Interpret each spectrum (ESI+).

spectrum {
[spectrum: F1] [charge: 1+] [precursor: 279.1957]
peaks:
131.0856 ... 3; 145.1013 ... 19; 159.1169 ... 18 <C12H15+>; 191.1067 ... 12 <C12H15O2+ loss of C5H12O>; 201.1638 ... 22 <C15H21+ loss of C2H6O3>; 205.1224 ... 8 <C13H17O2+ loss of C4H10O>; 219.1745 ... 5 <C15H23O+ loss of C2H4O2>; 247.1694 ... 100 <C16H23O2+ loss of CH4O>;
279.1957 ... 5 <C17H27O3+ precursor>
}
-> Composition C17H27O3+; not identified further. Estimated probability 1.00. Observed at 10.3 min.

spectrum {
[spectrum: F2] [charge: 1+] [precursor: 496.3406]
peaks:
81.0701 ... 11 <C6H9+>; 83.0857 ... 4; 85.1014 ... 6 <C6H13+>; 86.0966 ... 7 <C5H12N+>; 95.0856 ... 17 <C7H11+>; 97.1013 ... 6 <C7H13+>; 104.1071 ... 23 <C5H14NO+>; 107.0855 ... 3;
109.1013 ... 11 <C8H13+>; 111.1169 ... 5 <C8H15+>; 123.1169 ... 7 <C9H15+>; 124.9999 ... 3; 137.1326 ... 4; 141.0183 ... 5 <C6H5O4+>; 184.0735 ... 57 <C5H15NO4P+>; 211.2058 ... 22 <C14H27O+>;
229.2164 ... 5 <C14H29O2+>; 285.2427 ... 100 <C17H33O3+>; 303.2534 ... 15 <C17H35O4+>; 496.3440 ... 6 <C24H51NO7P+ precursor>
}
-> Fragments are those of a lysophosphatidylcholine. Mass fits LPC 16:0, C24H50NO7P, as [M+H]+. Observed at 10.0 min.

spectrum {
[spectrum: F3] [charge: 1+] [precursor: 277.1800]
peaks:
81.0701 ... 4 <C6H9+>; 95.0857 ... 7 <C7H11+>; 97.0648 ... 4 <C6H9O+>; 105.0699 ... 5 <C8H9+>; 107.0857 ... 4 <C8H11+>; 109.1013 ... 5 <C8H13+>; 119.0857 ... 7 <C9H11+>; 121.1014 ... 5 <C9H13+>;
133.1012 ... 6; 135.0805 ... 5 <C9H11O+>; 143.0858 ... 6 <C11H11+>; 145.1015 ... 6; 147.0806 ... 7 <C10H11O+>; 157.1014 ... 6 <C12H13+>; 161.0963 ... 45 <C11H13O+>; 175.1122 ... 6 <C12H15O+>;
179.1066 ... 7 <C11H15O2+ loss of C6H10O>; 185.1326 ... 8 <C14H17+ loss of C3H8O3>; 189.0911 ... 15 <C12H13O2+ loss of C5H12O>; 199.1486 ... 5 <C15H19+ loss of C2H6O3>; 203.1078 ... 8 <C13H15O2+ loss of C4H10O>; 203.1433 ... 69 <C14H19O+ loss of C3H6O2>; 217.1590 ... 55 <C15H21O+ loss of C2H4O2>; 221.1175 ... 29 <C13H17O3+ loss of C4H8>;
221.1517 ... 7; 227.1433 ... 4 <C16H19O+ loss of CH6O2>; 245.1539 ... 43 <C16H21O2+ loss of CH4O>; 277.1805 ... 100 <C17H25O3+ precursor>
}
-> Composition C17H25O3+; not identified further. Estimated probability 1.00. Observed at 10.5 min.

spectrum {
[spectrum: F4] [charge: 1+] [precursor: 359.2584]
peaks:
81.0702 ... 18 <C6H9+>; 85.0650 ... 9 <C5H9O+>; 91.0546 ... 13 <C7H7+>; 93.0701 ... 39 <C7H9+>; 95.0857 ... 19 <C7H11+>; 105.0701 ... 17 <C8H9+>; 107.0857 ... 100 <C8H11+>; 109.1012 ... 11 <C8H13+>;
111.0806 ... 14 <C7H11O+>; 119.0860 ... 11 <C9H11+>; 121.1013 ... 17 <C9H13+>; 131.0857 ... 15 <C10H11+>; 133.1014 ... 22; 143.0857 ... 14 <C11H11+>; 145.1015 ... 23; 147.1171 ... 13 <C11H15+>;
149.0962 ... 14 <C10H13O+>; 157.1013 ... 10 <C12H13+>; 159.1170 ... 55 <C12H15+>; 161.1330 ... 21 <C12H17+>; 171.1168 ... 9 <C13H15+>; 185.1323 ... 11 <C14H17+>; 187.1490 ... 10 <C14H19+>; 197.1326 ... 11 <C15H17+>;
199.1488 ... 10 <C15H19+>; 201.1634 ... 9 <C15H21+>; 323.2364 ... 10 <C23H31O+ loss of 2 H2O>; 341.2484 ... 10 <C23H33O2+ loss of H2O>
}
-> Likely formula C23H34O3 ([M+H]+, ion C23H35O3+). Estimated probability 0.87. Observed at 10.7 min.

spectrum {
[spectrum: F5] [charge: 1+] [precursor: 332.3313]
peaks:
91.0543 ... 43 <C7H7+>; 115.0391 ... 1; 119.0856 ... 10 <C9H11+>; 212.2374 ... 1; 240.2688 ... 27 <C16H34N+ loss of C7H8>; 332.3315 ... 100 <C23H42N+ precursor>
}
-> [M]+ of C23H42N: Benzyl-dimethyl-tetradecylammonium, CCCCCCCCCCCCCC[N+](C)(C)Cc1ccccc1, or an isomer much like it. Likely class: Benzene and substituted derivatives. Estimated probability 0.97. Observed at 10.1 min.
Candidates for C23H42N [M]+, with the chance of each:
Benzyl-dimethyl-tetradecylammonium, CCCCCCCCCCCCCC[N+](C)(C)Cc1ccccc1 (0.97)
not listed (0.03)

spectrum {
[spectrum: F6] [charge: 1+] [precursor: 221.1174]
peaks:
133.1012 ... 5; 137.0598 ... 16 <C8H9O2+ loss of C5H8O>; 161.0963 ... 63 <C11H13O+ loss of C2H4O2>; 165.0548 ... 100 <C9H9O3+ loss of C4H8>; 175.1119 ... 15 <C12H15O+ loss of CH2O2>; 179.1068 ... 72 <C11H15O2+ loss of C2H2O>; 193.1225 ... 5 <C12H17O2+ loss of CO>; 203.1066 ... 15 <C13H15O2+ loss of H2O>;
221.1174 ... 94 <C13H17O3+ precursor>
}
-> Composition C13H17O3+; not identified further. Estimated probability 1.00. Observed at 10.3 min.

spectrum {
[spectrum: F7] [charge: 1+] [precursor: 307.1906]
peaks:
81.0701 ... 16 <C6H9+>; 93.0701 ... 14 <C7H9+>; 95.0856 ... 18 <C7H11+>; 105.0700 ... 14 <C8H9+>; 107.0857 ... 18 <C8H11+>; 109.0649 ... 16 <C7H9O+>; 109.1013 ... 19 <C8H13+>; 119.0856 ... 15 <C9H11+>;
121.1013 ... 15 <C9H13+>; 133.1012 ... 16; 145.1012 ... 17; 159.1172 ... 16 <C12H15+>; 165.1277 ... 20 <C11H17O+>; 173.1329 ... 12 <C13H17+>; 187.1480 ... 16 <C14H19+>; 191.1066 ... 13 <C12H15O2+>;
205.1223 ... 20 <C13H17O2+>; 215.1431 ... 17 <C15H19O+ loss of C3H8O3>; 229.1589 ... 25 <C16H21O+ loss of C2H6O3>; 233.1538 ... 100 <C15H21O2+ loss of C3H6O2>; 247.1691 ... 13 <C16H23O2+ loss of C2H4O2>; 257.1532 ... 18 <C17H21O2+ loss of CH6O2>; 261.1857 ... 16 <C17H25O2+ loss of CH2O2>; 275.1642 ... 24 <C17H23O3+ loss of CH4O>;
279.1957 ... 55 <C17H27O3+ loss of CO>; 289.1804 ... 29 <C18H25O3+ loss of H2O>; 289.2161 ... 20; 307.1908 ... 28 <C18H27O4+ precursor>
}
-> Composition C18H27O4+; not identified further. Estimated probability 1.00. Observed at 10.1 min.

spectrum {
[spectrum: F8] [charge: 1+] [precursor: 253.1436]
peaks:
83.0856 ... 4 <C6H11+>; 95.0857 ... 7 <C7H11+>; 105.0700 ... 5 <C8H9+>; 109.1013 ... 5 <C8H13+>; 115.0393 ... 8 <C5H7O3+>; 119.0857 ... 6 <C9H11+>; 133.1013 ... 9; 137.0599 ... 13 <C8H9O2+>;
137.0962 ... 5 <C9H13O+>; 147.1168 ... 6 <C11H15+>; 161.1322 ... 7 <C12H17+ loss of C2H4O4>; 165.0554 ... 8 <C9H9O3+ loss of C5H12O>; 169.1014 ... 6 <C13H13+ loss of CH8O4>; 171.1171 ... 4 <C13H15+ loss of CH6O4>; 175.1486 ... 7 <C13H19+ loss of CH2O4>; 177.1281 ... 6 <C12H17O+ loss of C2H4O3>;
179.1433 ... 31 <C12H19O+ loss of C2H2O3>; 183.1172 ... 4; 193.1225 ... 95 <C12H17O2+ loss of C2H4O2>; 193.1586 ... 6; 195.1169 ... 8; 203.1438 ... 6; 209.1324 ... 5; 211.1484 ... 10;
221.1175 ... 100 <C13H17O3+ loss of CH4O>; 221.1514 ... 19; 235.1481 ... 6; 238.1346 ... 4
}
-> Likely formula C14H20O4 ([M+H]+, ion C14H21O4+). Estimated probability 0.92. Observed at 10.5 min.
Candidates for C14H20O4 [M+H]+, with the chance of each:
COC(=O)CCC(=O)C1=C(C)C(=O)CCC1(C)C (in silico) (0.09)
COC(=O)C1(C)CC2C(=O)CC1(C)C(=O)C2(C)C (0.07)
not listed (0.84)

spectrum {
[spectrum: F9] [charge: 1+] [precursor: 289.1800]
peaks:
95.0858 ... 3 <C7H11+>; 107.0855 ... 3 <C8H11+>; 109.1013 ... 3 <C8H13+>; 119.0857 ... 3 <C9H11+>; 121.1012 ... 4 <C9H13+>; 125.0598 ... 3 <C7H9O2+>; 133.1012 ... 3; 135.0804 ... 3 <C9H11O+>;
137.0960 ... 2 <C9H13O+>; 145.1014 ... 4; 147.1169 ... 3 <C11H15+>; 149.0965 ... 2 <C10H13O+>; 159.0803 ... 2 <C11H11O+>; 159.1168 ... 3 <C12H15+>; 161.1327 ... 13 <C12H17+>; 163.1118 ... 3 <C11H15O+>;
173.0964 ... 3 <C12H13O+>; 173.1330 ... 3 <C13H17+>; 187.1482 ... 3 <C14H19+>; 191.1430 ... 5 <C13H19O+ loss of C5H6O2>; 201.1637 ... 3 <C15H21+ loss of C3H4O3>; 211.1480 ... 3 <C16H19+ loss of C2H6O3>; 219.1015 ... 7 <C13H15O3+ loss of C5H10>; 229.1589 ... 15 <C16H21O+ loss of C2H4O2>;
233.1172 ... 3 <C14H17O3+ loss of C4H8>; 247.1696 ... 11 <C16H23O2+ loss of C2H2O>; 271.1699 ... 5 <C18H23O2+ loss of H2O>; 289.1804 ... 100 <C18H25O3+ precursor>
}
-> Composition C18H25O3+; not identified further. Estimated probability 1.00. Observed at 10.5 min.

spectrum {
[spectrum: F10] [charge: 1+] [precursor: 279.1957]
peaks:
83.0493 ... 3; 95.0855 ... 4; 107.0855 ... 4 <C8H11+>; 119.0856 ... 4 <C9H11+>; 131.0856 ... 5 <C10H11+>; 133.1012 ... 5; 135.0804 ... 3; 145.1012 ... 14;
149.0962 ... 6 <C10H13O+>; 159.1169 ... 15 <C12H15+>; 161.0961 ... 4 <C11H13O+>; 163.1118 ... 8 <C11H15O+>; 173.0961 ... 5; 173.1324 ... 5 <C13H17+>; 175.1118 ... 3; 177.0911 ... 5 <C11H13O2+>;
178.0988 ... 8; 179.1066 ... 9 <C11H15O2+>; 187.1118 ... 6; 187.1480 ... 5 <C14H19+ loss of C3H8O3>; 189.1274 ... 13 <C13H17O+ loss of C4H10O2>; 191.1067 ... 9 <C12H15O2+ loss of C5H12O>; 201.1637 ... 18 <C15H21+ loss of C2H6O3>; 211.1481 ... 12 <C16H19+ loss of CH8O3>;
219.1744 ... 51 <C15H23O+ loss of C2H4O2>; 229.1588 ... 37 <C16H21O+ loss of CH6O2>; 247.1693 ... 100 <C16H23O2+ loss of CH4O>; 279.1965 ... 8 <C17H27O3+ precursor>
}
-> Composition C17H27O3+; not identified further. Estimated probability 1.00. Observed at 10.2 min.

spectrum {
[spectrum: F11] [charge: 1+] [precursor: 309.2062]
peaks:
113.0598 ... 5 <C6H9O2+>; 119.0856 ... 3; 133.1015 ... 4; 137.0600 ... 3; 145.0861 ... 13; 161.0962 ... 8 <C11H13O+>; 179.1068 ... 7 <C11H15O2+>; 193.1225 ... 40 <C12H17O2+>;
203.1433 ... 37 <C14H19O+>; 217.1589 ... 4 <C15H21O+ loss of C3H8O3>; 221.1191 ... 31; 221.1538 ... 100 <C14H21O2+ loss of C4H8O2>; 235.1695 ... 14 <C15H23O2+ loss of C3H6O2>; 245.1540 ... 4; 253.1434 ... 8 <C14H21O4+ loss of C4H8>; 277.1801 ... 55 <C17H25O3+ loss of CH4O>
}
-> Composition C18H29O4+; not identified further. Estimated probability 0.98. Observed at 10.5 min.

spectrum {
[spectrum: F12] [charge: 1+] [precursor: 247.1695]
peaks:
85.1013 ... 3 <C6H13+>; 89.0598 ... 6; 91.0543 ... 2 <C7H7+>; 93.0700 ... 3 <C7H9+>; 105.0700 ... 4 <C8H9+>; 107.0704 ... 4; 107.0855 ... 4 <C8H11+>; 117.0699 ... 4 <C9H9+>;
119.0856 ... 8 <C9H11+>; 121.1013 ... 3 <C9H13+>; 124.0871 ... 26; 131.0857 ... 10 <C10H11+>; 133.1013 ... 4; 145.1013 ... 47; 147.1170 ... 4 <C11H15+>; 159.1170 ... 41 <C12H15+ loss of C4H8O2>;
163.1118 ... 7 <C11H15O+ loss of C5H8O>; 173.0962 ... 4 <C12H13O+ loss of C4H10O>; 173.1326 ... 6 <C13H17+ loss of C3H6O2>; 177.0910 ... 3 <C11H13O2+ loss of C5H10>; 187.1120 ... 2 <C13H15O+ loss of C3H8O>; 187.1486 ... 2 <C14H19+ loss of C2H4O2>; 191.1068 ... 25 <C12H15O2+ loss of C4H8>; 201.1639 ... 41 <C15H21+ loss of CH2O2>;
205.1225 ... 12 <C13H17O2+ loss of C3H6>; 219.1746 ... 10 <C15H23O+ loss of CO>; 229.1591 ... 3 <C16H21O+ loss of H2O>; 247.1694 ... 100 <C16H23O2+ precursor>
}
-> Composition C16H23O2+; not identified further. Estimated probability 1.00. Observed at 10.3 min.

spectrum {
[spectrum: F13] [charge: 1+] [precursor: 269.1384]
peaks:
111.0441 ... 9 <C6H7O2+>; 115.0391 ... 5 <C5H7O3+>; 153.0548 ... 13 <C8H9O3+>; 163.1119 ... 3; 181.0497 ... 5 <C9H9O4+ loss of C5H12O>; 181.1224 ... 4 <C11H17O2+ loss of C3H4O3>; 191.1067 ... 7 <C12H15O2+ loss of C2H6O3>; 195.1288 ... 5;
209.1173 ... 100 <C12H17O3+ loss of C2H4O2>; 219.1015 ... 3; 237.1123 ... 47 <C13H17O4+ loss of CH4O>
}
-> Composition C14H21O5+; not identified further. Estimated probability 1.00. Observed at 10.0 min.

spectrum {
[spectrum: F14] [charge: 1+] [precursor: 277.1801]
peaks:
81.0701 ... 14 <C6H9+>; 89.0599 ... 15; 95.0857 ... 8 <C7H11+>; 107.0856 ... 7 <C8H11+>; 109.0649 ... 7 <C7H9O+>; 111.0442 ... 13 <C6H7O2+>; 119.0856 ... 9 <C9H11+>; 121.1013 ... 7 <C9H13+>;
133.1013 ... 9; 135.1169 ... 8 <C10H15+>; 137.0598 ... 100 <C8H9O2+>; 143.0856 ... 8 <C11H11+>; 145.1013 ... 7; 147.1170 ... 8 <C11H15+>; 149.0963 ... 10 <C10H13O+>; 157.1013 ... 10 <C12H13+>;
161.0962 ... 10 <C11H13O+>; 171.1169 ... 8 <C13H15+>; 175.1119 ... 10 <C12H15O+>; 185.1326 ... 7 <C14H17+ loss of C3H8O3>; 199.1483 ... 16 <C15H19+ loss of C2H6O3>; 203.1798 ... 8 <C15H23+ loss of C2H2O3>; 217.1239 ... 8; 217.1589 ... 22 <C15H21O+ loss of C2H4O2>;
227.1435 ... 10 <C16H19O+ loss of CH6O2>; 231.1743 ... 10 <C16H23O+ loss of CH2O2>; 245.1538 ... 56 <C16H21O2+ loss of CH4O>; 277.1824 ... 23 <C17H25O3+ precursor>
}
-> Composition C17H25O3+; not identified further. Estimated probability 1.00. Observed at 9.9 min.

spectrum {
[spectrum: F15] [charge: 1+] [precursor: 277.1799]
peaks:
75.0444 ... 100 <C3H7O2+>; 81.0700 ... 20 <C6H9+>; 95.0856 ... 20 <C7H11+>; 97.0649 ... 48 <C6H9O+>; 109.1013 ... 12 <C8H13+>; 119.0859 ... 16 <C9H11+>; 121.1012 ... 13 <C9H13+>; 129.0702 ... 46 <C10H9+>;
129.0910 ... 52 <C7H13O2+>; 137.0598 ... 93 <C8H9O2+>; 143.0856 ... 36 <C11H11+>; 145.1014 ... 14; 149.0960 ... 15 <C10H13O+>; 157.1015 ... 32 <C12H13+>; 161.0964 ... 32 <C11H13O+>; 171.1170 ... 78 <C13H15+>;
173.1329 ... 15 <C13H17+>; 175.0755 ... 60 <C11H11O2+>; 175.1112 ... 14 <C12H15O+>; 185.1325 ... 60 <C14H17+ loss of C3H8O3>; 187.1484 ... 17 <C14H19+ loss of C3H6O3>; 201.1269 ... 14 <C14H17O+ loss of C3H8O2>; 207.1020 ... 20 <C12H15O3+ loss of C5H10>; 213.1276 ... 32 <C15H17O+ loss of C2H8O2>;
215.1438 ... 16 <C15H19O+ loss of C2H6O2>; 217.1590 ... 74 <C15H21O+ loss of C2H4O2>; 245.1538 ... 87 <C16H21O2+ loss of CH4O>; 277.1802 ... 91 <C17H25O3+ precursor>
}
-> Composition C17H25O3+; not identified further. Estimated probability 1.00. Observed at 10.6 min.

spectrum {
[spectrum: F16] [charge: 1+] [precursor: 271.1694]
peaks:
85.0285 ... 8 <C4H5O2+>; 95.0855 ... 7 <C7H11+>; 109.0649 ... 6 <C7H9O+>; 109.1012 ... 8 <C8H13+>; 119.0856 ... 5 <C9H11+>; 121.1014 ... 12 <C9H13+>; 133.1013 ... 74; 145.1010 ... 7;
147.1169 ... 9 <C11H15+>; 149.0602 ... 10 <C9H9O2+>; 149.0964 ... 7 <C10H13O+>; 151.0756 ... 15 <C9H11O2+>; 169.1011 ... 6 <C13H13+>; 173.0962 ... 7 <C12H13O+ loss of C6H10O>; 173.1325 ... 9 <C13H17+ loss of C5H6O2>; 177.0914 ... 7 <C11H13O2+ loss of C7H10>;
183.1171 ... 6 <C14H15+ loss of C4H8O2>; 187.1483 ... 6 <C14H19+ loss of C4H4O2>; 191.1069 ... 22 <C12H15O2+ loss of C6H8>; 192.1143 ... 8 <C12H16O2+•>; 197.1330 ... 5 <C15H17+ loss of C3H6O2>; 211.1482 ... 10 <C16H19+ loss of C2H4O2>; 213.1273 ... 7 <C15H17O+ loss of C3H6O>; 215.1069 ... 8 <C14H15O2+ loss of C4H8>;
229.1224 ... 7 <C15H17O2+ loss of C3H6>; 229.1582 ... 7 <C16H21O+ loss of C2H2O>; 253.1591 ... 8 <C18H21O+ loss of H2O>; 271.1693 ... 100 <C18H23O2+ precursor>
}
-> Composition C18H23O2+; not identified further. Estimated probability 1.00. Observed at 10.4 min.

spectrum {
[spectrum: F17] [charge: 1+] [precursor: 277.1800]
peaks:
81.0703 ... 11 <C6H9+>; 93.0700 ... 10 <C7H9+>; 95.0857 ... 16 <C7H11+>; 107.0857 ... 12 <C8H11+>; 109.1014 ... 16 <C8H13+>; 111.0443 ... 10 <C6H7O2+>; 119.0859 ... 11 <C9H11+>; 121.1013 ... 16 <C9H13+>;
123.1169 ... 17 <C9H15+>; 129.0699 ... 13 <C10H9+>; 133.1012 ... 15; 143.0858 ... 18 <C11H11+>; 147.1171 ... 12 <C11H15+>; 151.1119 ... 72 <C10H15O+>; 161.0963 ... 86 <C11H13O+>; 165.0548 ... 38 <C9H9O3+>;
171.1170 ... 16 <C13H15+>; 175.1118 ... 30 <C12H15O+>; 179.1069 ... 26 <C11H15O2+ loss of C6H10O>; 185.1328 ... 18 <C14H17+ loss of C3H8O3>; 199.1482 ... 16 <C15H19+ loss of C2H6O3>; 203.1068 ... 53 <C13H15O2+ loss of C4H10O>; 203.1432 ... 15 <C14H19O+ loss of C3H6O2>; 217.1592 ... 25 <C15H21O+ loss of C2H4O2>;
219.1379 ... 16 <C14H19O2+ loss of C3H6O>; 221.1175 ... 100 <C13H17O3+ loss of C4H8>; 245.1539 ... 43 <C16H21O2+ loss of CH4O>; 277.1804 ... 40 <C17H25O3+ precursor>
}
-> Composition C17H25O3+; not identified further. Estimated probability 1.00. Observed at 10.3 min.

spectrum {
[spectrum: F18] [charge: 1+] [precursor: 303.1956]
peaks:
81.0701 ... 17 <C6H9+>; 95.0855 ... 26 <C7H11+>; 105.0699 ... 10 <C8H9+>; 107.0855 ... 12 <C8H11+>; 109.1012 ... 19 <C8H13+>; 119.0855 ... 12 <C9H11+>; 121.1010 ... 10 <C9H13+>; 123.0805 ... 15 <C8H11O+>;
123.1167 ... 11 <C9H15+>; 133.1009 ... 14; 145.1013 ... 10; 151.0755 ... 16 <C9H11O2+>; 157.1013 ... 12 <C12H13+>; 159.1167 ... 11 <C12H15+>; 161.0961 ... 11 <C11H13O+>; 185.1324 ... 15 <C14H17+>;
187.1118 ... 11 <C13H15O+>; 189.1273 ... 9 <C13H17O+>; 201.1273 ... 9 <C14H17O+>; 227.1432 ... 33 <C16H19O+ loss of C3H8O2>; 229.1223 ... 11 <C15H17O2+ loss of C4H10O>; 230.1211 ... 11; 243.1375 ... 15 <C16H19O2+ loss of C3H8O>; 271.1328 ... 23;
271.1692 ... 15 <C18H23O2+ loss of CH4O>; 285.1847 ... 21 <C19H25O2+ loss of H2O>; 285.2437 ... 14; 303.1954 ... 100 <C19H27O3+ precursor>
}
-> Composition C19H27O3+; not identified further. Estimated probability 1.00. Observed at 10.0 min.

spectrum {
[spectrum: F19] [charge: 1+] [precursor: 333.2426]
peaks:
79.0545 ... 16 <C6H7+>; 81.0701 ... 30 <C6H9+>; 91.0542 ... 20 <C7H7+>; 93.0700 ... 33 <C7H9+>; 95.0857 ... 31 <C7H11+>; 97.0649 ... 17 <C6H9O+>; 104.9682 ... 32; 105.0702 ... 29 <C8H9+>;
107.0856 ... 100 <C8H11+>; 109.1013 ... 22 <C8H13+>; 119.0857 ... 25 <C9H11+>; 121.1013 ... 37 <C9H13+>; 122.9788 ... 29; 131.0856 ... 20 <C10H11+>; 133.1012 ... 31; 135.0805 ... 16 <C9H11O+>;
143.0858 ... 17 <C11H11+>; 145.1013 ... 36; 147.1170 ... 21 <C11H15+>; 149.0960 ... 16 <C10H13O+>; 157.1013 ... 17 <C12H13+>; 159.1172 ... 64 <C12H15+>; 161.1327 ... 38 <C12H17+>; 185.1330 ... 21 <C14H17+>;
201.1635 ... 17 <C15H21+>; 301.1797 ... 30; 301.2159 ... 22; 315.2315 ... 23 <C21H31O2+ loss of H2O>
}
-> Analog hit: Dihydrotestosterone | CC12CCC3C(CCC4CC(=O)CCC43C)C1CCC2O | [M+H]+ | delta +42.0106 | +C2H2O. That gives C21H32O3 ([M+H]+). The scaffold is a hypothesis. Observed at 10.5 min.

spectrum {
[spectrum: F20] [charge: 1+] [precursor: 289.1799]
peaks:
81.0702 ... 18 <C6H9+>; 93.0700 ... 34 <C7H9+>; 95.0856 ... 19 <C7H11+>; 105.0700 ... 14 <C8H9+>; 107.0856 ... 19 <C8H11+>; 109.0650 ... 17 <C7H9O+>; 109.1014 ... 16 <C8H13+>; 119.0857 ... 23 <C9H11+>;
121.1014 ... 22 <C9H13+>; 133.1013 ... 20; 135.0804 ... 16 <C9H11O+>; 145.1013 ... 24; 147.1168 ... 16 <C11H15+>; 149.0962 ... 16 <C10H13O+>; 157.1011 ... 13 <C12H13+>; 159.1173 ... 17 <C12H15+>;
169.1013 ... 13 <C13H13+>; 173.0962 ... 14 <C12H13O+>; 173.1328 ... 18 <C13H17+>; 201.1273 ... 13 <C14H17O+ loss of C4H8O2>; 211.1480 ... 18 <C16H19+ loss of C2H6O3>; 215.1077 ... 16 <C14H15O2+ loss of C4H10O>; 215.1437 ... 18 <C15H19O+ loss of C3H6O2>; 229.1228 ... 22 <C15H17O2+ loss of C3H8O>;
229.1587 ... 35 <C16H21O+ loss of C2H4O2>; 257.1538 ... 54 <C17H21O2+ loss of CH4O>; 271.1694 ... 23 <C18H23O2+ loss of H2O>; 289.1800 ... 100 <C18H25O3+ precursor>
}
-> Composition C18H25O3+; not identified further. Estimated probability 0.99. Observed at 10.2 min.

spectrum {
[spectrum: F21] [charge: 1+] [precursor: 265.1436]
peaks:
101.0599 ... 78 <C5H9O2+>; 107.0856 ... 4; 129.0548 ... 90 <C6H9O3+>; 135.0804 ... 3; 149.0964 ... 3; 163.0755 ... 21 <C10H11O2+>; 173.1325 ... 3; 177.0910 ... 4 <C11H13O2+ loss of C4H8O2>;
187.1484 ... 3; 191.1068 ... 4; 191.1432 ... 5 <C13H19O+ loss of C2H2O3>; 205.1226 ... 93 <C13H17O2+ loss of C2H4O2>; 205.1567 ... 9; 209.1172 ... 4 <C12H17O3+ loss of C3H4O>; 233.1176 ... 100 <C14H17O3+ loss of CH4O>; 233.1530 ... 29;
265.1432 ... 6 <C15H21O4+ precursor>
}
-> Likely formula C15H20O4 ([M+H]+, ion C15H21O4+). Estimated probability 0.99. Observed at 10.0 min.

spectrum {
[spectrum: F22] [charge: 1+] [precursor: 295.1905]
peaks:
85.0650 ... 26 <C5H9O+>; 95.0856 ... 7 <C7H11+>; 107.0855 ... 3; 109.1014 ... 3; 133.1013 ... 4; 135.0806 ... 4 <C9H11O+>; 151.1119 ... 3; 161.0964 ... 4 <C11H13O+>;
165.0914 ... 3; 179.1071 ... 6 <C11H15O2+>; 193.1226 ... 5 <C12H17O2+>; 207.1381 ... 6 <C13H19O2+ loss of C4H8O2>; 211.1329 ... 3; 219.1382 ... 32 <C14H19O2+ loss of C3H8O2>; 221.1308 ... 9; 239.1633 ... 3;
263.1646 ... 100 <C16H23O3+ loss of CH4O>; 295.1916 ... 9 <C17H27O4+ precursor>
}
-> Likely formula C17H26O4 ([M+H]+, ion C17H27O4+). Estimated probability 0.94. Observed at 10.4 min.

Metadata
Source given for the study: Ocean Environmental Samples
MS platform: Q Exactive
Sample: method: Q Exactive LC-MS
Project: 220420 PlumesBlooms EnvMetabOrbi
